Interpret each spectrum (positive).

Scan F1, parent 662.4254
58.0659 9 C3H8N+
73.0290 6 C3H5O2+
100.0759 15 C5H10NO+
149.0959 17 C10H13O+
201.1636 9 C15H21+
253.1943 6 C19H25+
271.2054 5 C19H27O+
379.2627 15 C26H35O2+
417.3120 7
435.3253 22 C30H43O2+
453.3360 19 C30H45O3+
494.3643 8 C32H48NO3+
512.3751 9 C32H50NO4+
529.3157 11 C31H45O7+
585.3760 19
603.3872 8 C35H55O8+
644.4141 26 C37H58NO8+
662.4250 100 C37H60NO9+ precursor
Interpretation: Composition C37H60NO9+; not identified further. Eluted at 360 s.

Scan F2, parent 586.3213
85.0288 13 C4H5O2+
95.0859 9 C7H11+
105.0184 25 C3H5O4+
109.1014 10 C8H13+
121.1011 10
127.0389 15 C6H7O3+
145.0493 9 C6H9O4+
145.1010 12 C11H13+
159.1166 11 C12H15+
163.1116 9 C11H15O+
199.1477 12 C15H19+
201.1637 9 C15H21+
211.1477 19 C16H19+
225.1633 9 C17H21+
257.2258 12 C19H29+
267.2102 79 C20H27+
285.2208 100 C20H29O+
303.2311 12 C20H31O2+
Interpretation: C29H48NO11+; most likely C29H44O11 as [M+NH4]+. No structure assigned. Eluted at 363 s.

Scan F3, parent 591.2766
243.0469 9 C8H12NaO7+
287.0369 54 C9H12NaO9+
289.0524 5 C9H14NaO9+
327.2293 7 C20H32NaO2+
343.2235 4 C20H32NaO3+
487.2652 6 C26H40NaO7+
505.2748 4
547.2870 19 C28H44NaO9+
591.2767 100 C29H44NaO11+ precursor
Interpretation: C29H44NaO11+; most likely C29H44O11 as [M+Na]+. No structure assigned. Eluted at 363 s.

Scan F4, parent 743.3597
177.0543 2 C10H9O3+
507.3071 3 C30H44NaO5+
525.3182 40 C30H46NaO6+
639.3495 5 C35H52NaO9+
699.3703 29 C37H56NaO11+
743.3601 100 C38H56NaO13+ precursor
Interpretation: C38H56NaO13+; most likely C38H56O13 as [M+Na]+. No structure assigned. Likely class: Steroids and steroid derivatives. Eluted at 372 s.

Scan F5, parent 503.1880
239.1403 3 C15H20NaO+
255.1348 6 C15H20NaO2+
287.0370 5 C9H12NaO9+
289.0531 4 C9H14NaO9+
417.1875 14 C21H30NaO7+
459.1982 68 C23H32NaO8+
503.1880 100 C24H32NaO10+ precursor
Interpretation: C24H32NaO10+; most likely C24H32O10 as [M+Na]+. No structure assigned. Likely class: Prenol lipids. Eluted at 379 s.

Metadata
Species: Actaea racemosa
MS platform: Orbitrap Fusion
Sample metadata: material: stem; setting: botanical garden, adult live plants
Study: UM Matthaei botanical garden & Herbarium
